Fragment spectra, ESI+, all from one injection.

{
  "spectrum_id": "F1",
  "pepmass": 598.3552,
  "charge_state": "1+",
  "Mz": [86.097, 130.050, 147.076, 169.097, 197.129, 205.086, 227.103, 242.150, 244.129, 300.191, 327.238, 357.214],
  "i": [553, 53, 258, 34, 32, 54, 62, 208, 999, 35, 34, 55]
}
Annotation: Ion C27H48N7O8+, likely [M+H]+ of C27H47N7O8; structure open. Likely class: Polypeptides. Observed at 2.3 min.
Peak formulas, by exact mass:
  357.214 = C16H29N4O5+
  244.129 = C10H18N3O4+
  242.150 = C11H20N3O3+
  227.103 = C10H15N2O4+
  205.086 = C12H13O3+
  147.076 = C5H11N2O3+
  130.050 = C5H8NO3+
  86.097 = C5H12N+

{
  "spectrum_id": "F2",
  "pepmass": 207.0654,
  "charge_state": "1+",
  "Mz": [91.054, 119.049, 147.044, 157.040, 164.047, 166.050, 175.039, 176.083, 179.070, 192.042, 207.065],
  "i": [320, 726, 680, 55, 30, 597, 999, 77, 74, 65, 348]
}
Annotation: Ion formula C11H11O4+; adduct and structure open. Likely class: Cinnamic acids and derivatives. Observed at 2.8 min.
Peak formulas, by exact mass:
  207.065 = precursor
  179.070 = C10H11O3+ loss of CO
  175.039 = C10H7O3+ loss of CH4O
  147.044 = C9H7O2+ loss of C2H4O2
  119.049 = C8H7O+ loss of C3H4O3
  91.054 = C7H7+

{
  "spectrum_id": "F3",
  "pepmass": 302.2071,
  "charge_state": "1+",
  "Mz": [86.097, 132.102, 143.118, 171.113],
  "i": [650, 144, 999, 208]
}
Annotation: Ion C14H28N3O4+, likely [M+H]+ of C14H27N3O4; structure open. Observed at 2.3 min.
Possible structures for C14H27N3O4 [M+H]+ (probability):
  Gly-Ile-Ile, CCC(C)C(NC(=O)C(NC(=O)CN)C(C)CC)C(=O)O, p=17%
  Gly-Leu-Ile, CCC(C)C(NC(=O)C(CC(C)C)NC(=O)CN)C(=O)O, p=5%
  Gly-Ile-Leu, CCC(C)C(NC(=O)CN)C(=O)NC(CC(C)C)C(=O)O, p=4%
  something else, p=74%
Peak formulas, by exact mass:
  171.113 = C8H15N2O2+
  143.118 = C7H15N2O+
  132.102 = C6H14NO2+
  86.097 = C5H12N+

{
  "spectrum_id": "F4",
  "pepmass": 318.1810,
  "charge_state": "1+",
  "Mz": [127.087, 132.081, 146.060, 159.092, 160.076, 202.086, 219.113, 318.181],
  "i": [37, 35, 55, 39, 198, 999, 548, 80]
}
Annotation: Ion C17H24N3O3+, likely [M+H]+ of C17H23N3O3; structure open. Likely class: Carboxylic acids and derivatives. Observed at 2.7 min.
Possible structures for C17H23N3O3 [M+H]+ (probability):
  COC(=O)C(Cc1c[nH]c2ccccc12)NC(=O)C(N)C(C)C (in silico), p=20%
  something else, p=80%
Peak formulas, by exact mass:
  318.181 = precursor
  219.113 = C12H15N2O2+ loss of C5H9NO
  202.086 = C12H12NO2+
  160.076 = C10H10NO+
  146.060 = C9H8NO+

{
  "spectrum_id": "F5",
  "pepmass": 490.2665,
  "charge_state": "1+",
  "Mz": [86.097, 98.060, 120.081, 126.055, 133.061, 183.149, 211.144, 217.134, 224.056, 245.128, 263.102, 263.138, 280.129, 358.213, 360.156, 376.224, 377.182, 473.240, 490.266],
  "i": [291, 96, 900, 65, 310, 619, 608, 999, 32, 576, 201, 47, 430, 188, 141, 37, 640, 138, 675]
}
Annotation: Ion C24H36N5O6+, likely [M+H]+ of C24H35N5O6; structure open. Observed at 2.3 min.
Possible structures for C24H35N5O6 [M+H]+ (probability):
  CC(C)CC(N)C(=O)N1CCCC1C(=O)NC(Cc1ccccc1)C(=O)NC(CC(N)=O)C(=O)O (in silico), p=15%
  CCC(C)C(N)C(=O)N1CCCC1C(=O)NC(Cc1ccccc1)C(=O)NC(CC(N)=O)C(=O)O (in silico), p=6%
  something else, p=79%
Peak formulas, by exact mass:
  490.266 = precursor
  473.240 = C24H33N4O6+ loss of NH3
  377.182 = C18H25N4O5+
  360.156 = C18H22N3O5+
  358.213 = C20H28N3O3+
  280.129 = C13H18N3O4+
  263.138 = C14H19N2O3+
  263.102 = C13H15N2O4+
  245.128 = C14H17N2O2+
  217.134 = C13H17N2O+
  211.144 = C11H19N2O2+
  183.149 = C10H19N2O+
  133.061 = C4H9N2O3+
  126.055 = C6H8NO2+
  120.081 = C8H10N+
  98.060 = C5H8NO+
  86.097 = C5H12N+

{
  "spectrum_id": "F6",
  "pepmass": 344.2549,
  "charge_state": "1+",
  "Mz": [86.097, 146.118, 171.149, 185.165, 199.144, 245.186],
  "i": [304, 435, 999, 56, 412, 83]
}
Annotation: Ion C17H34N3O4+, likely [M+H]+ of C17H33N3O4; structure open. Likely class: Polypeptides. Observed at 2.7 min.
Peak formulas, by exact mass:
  245.186 = C12H25N2O3+ loss of C5H9NO
  199.144 = C10H19N2O2+
  185.165 = C10H21N2O+
  171.149 = C9H19N2O+
  146.118 = C7H16NO2+
  86.097 = C5H12N+

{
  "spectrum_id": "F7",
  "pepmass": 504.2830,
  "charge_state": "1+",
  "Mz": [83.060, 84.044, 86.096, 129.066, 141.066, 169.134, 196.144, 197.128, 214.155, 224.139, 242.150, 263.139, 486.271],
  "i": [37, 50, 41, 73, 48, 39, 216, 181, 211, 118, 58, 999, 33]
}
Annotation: Ion C25H38N5O6+, likely [M+H]+ of C25H37N5O6; structure open. Observed at 2.7 min.
Possible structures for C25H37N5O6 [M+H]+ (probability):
  CC(C)CC(NC(=O)C(N)CCC(N)=O)C(=O)N1CCCC1C(=O)NC(Cc1ccccc1)C(=O)O (in silico), p=10%
  CCC(C)C(NC(=O)C(N)CCC(N)=O)C(=O)N1CCCC1C(=O)NC(Cc1ccccc1)C(=O)O (in silico), p=3%
  something else, p=87%
Peak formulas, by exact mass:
  263.139 = C14H19N2O3+
  242.150 = C11H20N3O3+
  224.139 = C11H18N3O2+
  214.155 = C10H20N3O2+
  197.128 = C10H17N2O2+
  196.144 = C10H18N3O+
  141.066 = C6H9N2O2+
  129.066 = C5H9N2O2+
  86.096 = C5H12N+
  84.044 = C4H6NO+

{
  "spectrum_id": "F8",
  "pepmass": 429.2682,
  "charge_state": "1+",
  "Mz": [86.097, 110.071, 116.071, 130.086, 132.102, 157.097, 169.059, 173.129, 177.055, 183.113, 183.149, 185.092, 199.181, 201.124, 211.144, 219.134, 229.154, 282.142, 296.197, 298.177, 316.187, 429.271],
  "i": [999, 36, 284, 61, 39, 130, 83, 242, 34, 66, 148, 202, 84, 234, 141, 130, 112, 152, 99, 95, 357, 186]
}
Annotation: Ion C20H37N4O6+, likely [M+H]+ of C20H36N4O6; structure open. Observed at 2.5 min.
Peak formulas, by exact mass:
  429.271 = precursor
  316.187 = C14H26N3O5+
  298.177 = C14H24N3O4+
  296.197 = C15H26N3O3+
  229.154 = C11H21N2O3+
  219.134 = C9H19N2O4+
  211.144 = C11H19N2O2+
  201.124 = C9H17N2O3+
  199.181 = C11H23N2O+
  185.092 = C8H13N2O3+
  183.149 = C10H19N2O+
  183.113 = C9H15N2O2+
  173.129 = C8H17N2O2+
  157.097 = C7H13N2O2+
  130.086 = C6H12NO2+
  116.071 = C5H10NO2+
  86.097 = C5H12N+

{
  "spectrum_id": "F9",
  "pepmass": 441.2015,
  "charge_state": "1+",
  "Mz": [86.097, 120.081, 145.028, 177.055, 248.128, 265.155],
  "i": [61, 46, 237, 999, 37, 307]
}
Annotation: Level 3: C24H28N2O6 | [M+H]+ | Diferuloyl putrescine or isomer | COc1cc(C=CC(=O)NCCCCNC(=O)C=Cc2ccc(O)c(OC)c2)ccc1O. (Benzenoids / Phenols). Observed at 3.0 min.
Peak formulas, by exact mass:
  265.155 = C14H21N2O3+
  248.128 = C14H18NO3+
  177.055 = C10H9O3+
  145.028 = C9H5O2+

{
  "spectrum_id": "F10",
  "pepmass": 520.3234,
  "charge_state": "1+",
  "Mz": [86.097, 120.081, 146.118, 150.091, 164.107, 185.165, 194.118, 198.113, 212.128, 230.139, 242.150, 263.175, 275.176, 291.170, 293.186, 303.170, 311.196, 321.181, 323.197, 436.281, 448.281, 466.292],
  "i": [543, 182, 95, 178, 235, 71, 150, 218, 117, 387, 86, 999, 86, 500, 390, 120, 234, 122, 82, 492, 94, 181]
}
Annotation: Ion formula C24H46N3O9+; adduct and structure open. This ion alone may not settle the call. Observed at 2.9 min.
Peak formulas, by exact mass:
  466.292 = C24H40N3O6+ loss of 3 H2O
  448.281 = C24H38N3O5+ loss of H8O4
  436.281 = C23H38N3O5+ loss of CH8O4
  311.196 = C16H27N2O4+
  275.176 = C16H23N2O2+
  263.175 = C15H23N2O2+
  242.150 = C11H20N3O3+
  230.139 = C11H20NO4+
  212.128 = C11H18NO3+
  198.113 = C10H16NO3+
  194.118 = C11H16NO2+
  185.165 = C10H21N2O+
  164.107 = C10H14NO+
  150.091 = C9H12NO+
  146.118 = C7H16NO2+
  120.081 = C8H10N+
  86.097 = C5H12N+

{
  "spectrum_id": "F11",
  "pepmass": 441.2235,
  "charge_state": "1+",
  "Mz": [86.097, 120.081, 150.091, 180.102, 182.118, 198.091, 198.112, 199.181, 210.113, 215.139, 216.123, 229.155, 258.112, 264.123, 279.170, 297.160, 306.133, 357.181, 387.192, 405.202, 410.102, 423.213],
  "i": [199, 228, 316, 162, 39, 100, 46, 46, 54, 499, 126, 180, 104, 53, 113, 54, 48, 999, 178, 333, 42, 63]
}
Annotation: Ion C21H33N2O8+, likely [M+H]+ of C21H32N2O8; structure open. Likely class: Carboxylic acids and derivatives. Observed at 2.4 min.
Possible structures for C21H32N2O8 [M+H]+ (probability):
  COC(=O)C(Cc1ccccc1)NC(=O)C(NCC(=O)C(O)C(O)C(O)CO)C(C)C (in silico), p=12%
  something else, p=88%
Peak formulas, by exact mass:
  423.213 = C21H31N2O7+ loss of H2O
  405.202 = C21H29N2O6+ loss of 2 H2O
  387.192 = C21H27N2O5+ loss of 3 H2O
  357.181 = C20H25N2O4+ loss of CH8O4
  306.133 = C16H20NO5+
  297.160 = C18H21N2O2+
  279.170 = C15H23N2O3+
  264.123 = C14H18NO4+
  229.155 = C11H21N2O3+
  216.123 = C10H18NO4+
  215.139 = C10H19N2O3+
  210.113 = C11H16NO3+
  199.181 = C11H23N2O+
  198.112 = C10H16NO3+
  198.091 = C13H12NO+
  180.102 = C10H14NO2+
  150.091 = C9H12NO+
  120.081 = C8H10N+
  86.097 = C5H12N+

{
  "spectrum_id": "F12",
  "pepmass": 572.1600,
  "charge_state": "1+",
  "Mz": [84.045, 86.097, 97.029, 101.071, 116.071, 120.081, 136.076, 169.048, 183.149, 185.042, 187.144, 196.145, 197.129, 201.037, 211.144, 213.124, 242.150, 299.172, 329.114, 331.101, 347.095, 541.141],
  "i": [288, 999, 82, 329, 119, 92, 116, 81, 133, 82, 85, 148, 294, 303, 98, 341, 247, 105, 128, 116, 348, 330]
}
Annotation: Ion C22H31NNaO15+, likely [M+Na]+ of C22H31NO15; structure open. Likely class: Benzoxazines. This ion alone may not settle the call. Observed at 2.2 min.
Peak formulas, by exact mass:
  541.141 = C21H28NNaO14+•
  347.095 = C12H20NaO10+
  331.101 = C12H20NaO9+
  299.172 = C12H27O8+
  201.037 = C6H10NaO6+
  185.042 = C6H10NaO5+
  169.048 = C6H10NaO4+
  136.076 = C8H10NO+
  120.081 = C8H10N+
  116.071 = C5H10NO2+
  97.029 = C5H5O2+
  86.097 = C5H12N+
  84.045 = C4H6NO+

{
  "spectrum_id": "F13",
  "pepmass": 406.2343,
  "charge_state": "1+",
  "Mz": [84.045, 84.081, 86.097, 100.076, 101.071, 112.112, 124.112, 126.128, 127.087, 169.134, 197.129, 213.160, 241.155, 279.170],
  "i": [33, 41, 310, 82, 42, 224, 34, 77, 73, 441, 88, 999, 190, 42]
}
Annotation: Ion C21H32N3O5+, likely [M+H]+ of C21H31N3O5; structure open. Observed at 2.9 min.
Peak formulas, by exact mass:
  279.170 = C15H23N2O3+
  241.155 = C12H21N2O3+
  213.160 = C11H21N2O2+
  197.129 = C10H17N2O2+
  169.134 = C9H17N2O+
  127.087 = C6H11N2O+
  126.128 = C8H16N+
  112.112 = C7H14N+
  101.071 = C4H9N2O+
  100.076 = C5H10NO+
  86.097 = C5H12N+
  84.081 = C5H10N+

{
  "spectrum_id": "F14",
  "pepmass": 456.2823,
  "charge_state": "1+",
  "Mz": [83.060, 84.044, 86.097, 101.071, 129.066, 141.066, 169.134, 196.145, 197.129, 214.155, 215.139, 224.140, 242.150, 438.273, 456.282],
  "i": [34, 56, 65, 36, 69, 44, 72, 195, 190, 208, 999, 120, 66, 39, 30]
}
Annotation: Ion C21H38N5O6+, likely [M+H]+ of C21H37N5O6; structure open. Observed at 2.1 min.
Possible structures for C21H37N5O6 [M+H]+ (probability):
  CC(C)CC(NC(=O)C(N)CCC(N)=O)C(=O)N1CCCC1C(=O)NC(C(=O)O)C(C)C (in silico), p=5%
  Gln-Leu-Val-Pro, CC(C)CC(NC(=O)C(N)CCC(N)=O)C(=O)NC(C(=O)N1CCCC1C(=O)O)C(C)C, p=4%
  CCC(C)C(NC(=O)C(N)CCC(N)=O)C(=O)N1CCCC1C(=O)NC(C(=O)O)C(C)C (in silico), p=3%
  something else, p=88%
Peak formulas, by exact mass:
  456.282 = precursor
  242.150 = C11H20N3O3+
  224.140 = C11H18N3O2+
  215.139 = C10H19N2O3+
  214.155 = C10H20N3O2+
  197.129 = C10H17N2O2+
  196.145 = C10H18N3O+
  169.134 = C9H17N2O+
  141.066 = C6H9N2O2+
  129.066 = C5H9N2O2+
  86.097 = C5H12N+
  84.044 = C4H6NO+

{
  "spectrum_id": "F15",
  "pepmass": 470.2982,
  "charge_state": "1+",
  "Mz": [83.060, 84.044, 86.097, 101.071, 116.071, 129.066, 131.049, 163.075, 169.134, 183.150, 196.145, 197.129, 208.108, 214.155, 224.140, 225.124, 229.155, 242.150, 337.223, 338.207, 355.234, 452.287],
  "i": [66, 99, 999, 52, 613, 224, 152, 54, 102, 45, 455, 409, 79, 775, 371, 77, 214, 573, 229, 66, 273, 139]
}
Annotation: Ion C22H40N5O6+, likely [M+H]+ of C22H39N5O6; structure open. Observed at 2.3 min.
Possible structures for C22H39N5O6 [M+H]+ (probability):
  Gln-Leu-Leu-Pro, CC(C)CC(NC(=O)C(N)CCC(N)=O)C(=O)NC(CC(C)C)C(=O)N1CCCC1C(=O)O, p=10%
  something else, p=90%
Peak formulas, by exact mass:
  452.287 = C22H38N5O5+ loss of H2O
  355.234 = C17H31N4O4+
  338.207 = C17H28N3O4+
  337.223 = C17H29N4O3+
  242.150 = C11H20N3O3+
  229.155 = C11H21N2O3+
  225.124 = C11H17N2O3+
  224.140 = C11H18N3O2+
  214.155 = C10H20N3O2+
  208.108 = C10H14N3O2+
  197.129 = C10H17N2O2+
  196.145 = C10H18N3O+
  183.150 = C10H19N2O+
  169.134 = C9H17N2O+
  163.075 = C10H11O2+
  131.049 = C9H7O+
  129.066 = C5H9N2O2+
  116.071 = C5H10NO2+
  101.071 = C4H9N2O+
  86.097 = C5H12N+
  84.044 = C4H6NO+
  83.060 = C4H7N2+

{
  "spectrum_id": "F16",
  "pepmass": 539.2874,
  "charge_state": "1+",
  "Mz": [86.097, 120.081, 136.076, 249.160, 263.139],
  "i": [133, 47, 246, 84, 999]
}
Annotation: Ion formula C29H39N4O6+; adduct and structure open. Observed at 2.9 min.
Peak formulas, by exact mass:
  263.139 = C14H19N2O3+
  249.160 = C14H21N2O2+
  136.076 = C8H10NO+
  120.081 = C8H10N+
  86.097 = C5H12N+

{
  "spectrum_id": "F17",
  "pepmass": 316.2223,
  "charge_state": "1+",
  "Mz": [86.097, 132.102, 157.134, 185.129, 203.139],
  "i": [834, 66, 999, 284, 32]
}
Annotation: Ion C15H30N3O4+, likely [M+H]+ of C15H29N3O4; structure open. Observed at 2.2 min.
Possible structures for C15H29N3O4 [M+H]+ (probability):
  Ala-Ile-Ile, CCC(C)C(NC(=O)C(NC(=O)C(C)N)C(C)CC)C(=O)O, p=8%
  Ala-Ile-Leu, CCC(C)C(NC(=O)C(C)N)C(=O)NC(CC(C)C)C(=O)O, p=6%
  Ala-Leu-Ile, CCC(C)C(NC(=O)C(CC(C)C)NC(=O)C(C)N)C(=O)O, p=5%
  Ala-Leu-Leu, CC(C)CC(NC(=O)C(CC(C)C)NC(=O)C(C)N)C(=O)O, p=3%
  something else, p=78%
Peak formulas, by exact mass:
  185.129 = C9H17N2O2+
  157.134 = C8H17N2O+
  132.102 = C6H14NO2+
  86.097 = C5H12N+

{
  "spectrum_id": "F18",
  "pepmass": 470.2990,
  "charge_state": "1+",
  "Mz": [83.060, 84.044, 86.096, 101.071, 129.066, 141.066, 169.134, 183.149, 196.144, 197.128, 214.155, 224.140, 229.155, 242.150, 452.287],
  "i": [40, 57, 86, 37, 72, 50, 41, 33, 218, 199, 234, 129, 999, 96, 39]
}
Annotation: Ion C22H40N5O6+, likely [M+H]+ of C22H39N5O6; structure open. Observed at 2.4 min.
Peak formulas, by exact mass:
  242.150 = C11H20N3O3+
  229.155 = C11H21N2O3+
  224.140 = C11H18N3O2+
  214.155 = C10H20N3O2+
  197.128 = C10H17N2O2+
  196.144 = C10H18N3O+
  169.134 = C9H17N2O+
  141.066 = C6H9N2O2+
  129.066 = C5H9N2O2+
  86.096 = C5H12N+
  84.044 = C4H6NO+

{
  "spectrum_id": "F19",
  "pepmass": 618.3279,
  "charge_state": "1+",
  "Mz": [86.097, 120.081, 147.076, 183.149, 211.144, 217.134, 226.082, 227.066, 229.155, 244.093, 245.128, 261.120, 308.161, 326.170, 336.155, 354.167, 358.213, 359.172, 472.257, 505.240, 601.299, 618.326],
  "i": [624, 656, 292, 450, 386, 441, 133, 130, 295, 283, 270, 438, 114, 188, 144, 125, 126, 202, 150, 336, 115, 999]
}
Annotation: Ion C29H44N7O8+, likely [M+H]+ of C29H43N7O8; structure open. Likely class: Polypeptides. Observed at 2.3 min.
Peak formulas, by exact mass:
  618.326 = precursor
  601.299 = C29H41N6O8+ loss of NH3
  505.240 = C23H33N6O7+
  472.257 = C24H34N5O5+
  358.213 = C20H28N3O3+
  326.170 = C15H24N3O5+
  261.120 = C9H17N4O5+
  245.128 = C14H17N2O2+
  244.093 = C9H14N3O5+
  229.155 = C11H21N2O3+
  226.082 = C9H12N3O4+
  217.134 = C13H17N2O+
  211.144 = C11H19N2O2+
  183.149 = C10H19N2O+
  147.076 = C5H11N2O3+
  120.081 = C8H10N+
  86.097 = C5H12N+

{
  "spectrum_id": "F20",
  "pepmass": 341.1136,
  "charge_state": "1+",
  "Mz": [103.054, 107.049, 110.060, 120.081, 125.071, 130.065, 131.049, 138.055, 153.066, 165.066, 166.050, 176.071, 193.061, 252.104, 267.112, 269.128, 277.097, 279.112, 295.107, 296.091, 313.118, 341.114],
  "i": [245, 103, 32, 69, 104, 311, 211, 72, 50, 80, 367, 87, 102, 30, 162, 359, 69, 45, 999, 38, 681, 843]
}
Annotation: Ion formula probably C18H17N2O5+. Observed at 2.9 min.
Peak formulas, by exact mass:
  341.114 = precursor
  313.118 = C17H17N2O4+ loss of CO
  295.107 = C17H15N2O3+ loss of CH2O2
  279.112 = C17H15N2O2+ loss of CH2O3
  277.097 = C17H13N2O2+ loss of CH2O2 + H2O
  269.128 = C16H17N2O2+ loss of C2O3
  267.112 = C16H15N2O2+ loss of C2H2O3
  193.061 = C9H9N2O3+
  176.071 = C10H10NO2+
  166.050 = C8H8NO3+
  165.066 = C8H9N2O2+
  153.066 = C7H9N2O2+
  138.055 = C7H8NO2+
  131.049 = C9H7O+
  130.065 = C9H8N+
  125.071 = C6H9N2O+
  120.081 = C8H10N+
  107.049 = C7H7O+
  103.054 = C8H7+

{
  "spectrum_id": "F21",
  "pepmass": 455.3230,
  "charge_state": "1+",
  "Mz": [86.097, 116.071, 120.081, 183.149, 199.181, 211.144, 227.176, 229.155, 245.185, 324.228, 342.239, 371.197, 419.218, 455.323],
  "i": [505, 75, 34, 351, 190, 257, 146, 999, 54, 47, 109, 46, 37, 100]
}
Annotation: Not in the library, but it fragments like diprotin A (CCC(C)C(N)C(=O)N1CCCC1C(=O)NC(C(=O)O)C(C)CC) offset by +113.0841 = +C6H11NO. 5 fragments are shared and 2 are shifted. Formula C23H42N4O5, [M+H]+. The scaffold is a hypothesis. Observed at 2.8 min.
Peak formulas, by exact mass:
  455.323 = precursor
  342.239 = C17H32N3O4+
  324.228 = C17H30N3O3+
  245.185 = C12H25N2O3+
  229.155 = C11H21N2O3+
  211.144 = C11H19N2O2+
  199.181 = C11H23N2O+
  183.149 = C10H19N2O+
  116.071 = C5H10NO2+
  86.097 = C5H12N+

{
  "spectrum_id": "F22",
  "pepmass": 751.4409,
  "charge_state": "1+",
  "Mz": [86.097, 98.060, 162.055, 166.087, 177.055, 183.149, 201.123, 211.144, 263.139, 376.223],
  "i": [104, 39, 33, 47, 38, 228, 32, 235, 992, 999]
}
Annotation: Ion formula C40H59N6O8+; adduct and structure open. Observed at 2.6 min.
Peak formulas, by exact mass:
  376.223 = C20H30N3O4+
  263.139 = C14H19N2O3+
  211.144 = C11H19N2O2+
  183.149 = C10H19N2O+
  166.087 = C9H12NO2+
  86.097 = C5H12N+

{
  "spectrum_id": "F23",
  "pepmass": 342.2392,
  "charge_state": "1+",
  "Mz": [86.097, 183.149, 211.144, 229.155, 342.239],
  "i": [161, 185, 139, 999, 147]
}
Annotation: [M+H]+ of diprotin A (C17H31N3O4); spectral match. C(C)(CC)C(N)C(=O)N1CCCC1C(=O)NC(C(=O)O)C(C)CC Regioisomers cannot be ruled out by MS2. (Carboxylic acids and derivatives). Observed at 2.3 min.
Peak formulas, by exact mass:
  342.239 = precursor
  229.155 = C11H21N2O3+
  211.144 = C11H19N2O2+
  183.149 = C10H19N2O+
  86.097 = C5H12N+

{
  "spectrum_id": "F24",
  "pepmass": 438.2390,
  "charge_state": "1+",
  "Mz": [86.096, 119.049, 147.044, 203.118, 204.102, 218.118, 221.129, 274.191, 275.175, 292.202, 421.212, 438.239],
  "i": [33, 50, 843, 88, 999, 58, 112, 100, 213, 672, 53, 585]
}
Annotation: Level 3: C25H31N3O4 | [M+H]+ | Dicoumaroyl Spermidine or isomer | C(=O)(C=Cc1ccc(O)cc1)NCCCCNCCCNC(=O)C=Cc1ccc(O)cc1. Belongs to Benzene and substituted derivatives. Observed at 2.5 min.
Peak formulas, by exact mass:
  438.239 = precursor
  421.212 = C25H29N2O4+ loss of NH3
  292.202 = C16H26N3O2+
  275.175 = C16H23N2O2+
  274.191 = C16H24N3O+
  221.129 = C12H17N2O2+
  204.102 = C12H14NO2+
  203.118 = C12H15N2O+
  147.044 = C9H7O2+
  119.049 = C8H7O+

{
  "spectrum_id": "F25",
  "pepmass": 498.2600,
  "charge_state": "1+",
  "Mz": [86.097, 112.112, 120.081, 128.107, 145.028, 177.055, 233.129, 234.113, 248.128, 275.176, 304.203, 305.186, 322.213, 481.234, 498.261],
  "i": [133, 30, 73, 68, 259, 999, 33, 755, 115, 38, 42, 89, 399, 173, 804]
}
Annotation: Ion formula C27H36N3O6+; adduct and structure open. Likely class: Phenols. Observed at 2.7 min.
Peak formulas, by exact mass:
  498.261 = precursor
  481.234 = C27H33N2O6+ loss of NH3
  322.213 = C17H28N3O3+
  305.186 = C17H25N2O3+
  304.203 = C17H26N3O2+
  248.128 = C14H18NO3+
  234.113 = C13H16NO3+
  177.055 = C10H9O3+
  145.028 = C9H5O2+
  128.107 = C7H14NO+
  120.081 = C8H10N+
  86.097 = C5H12N+

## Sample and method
Sample origin: Zea mays, Bacillus subtilis
MS platform: Q-Exactive
Preparation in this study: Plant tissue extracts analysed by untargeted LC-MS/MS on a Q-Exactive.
Time: time point T4
Material: seed
Dataset: Corn Time Laps II
Repository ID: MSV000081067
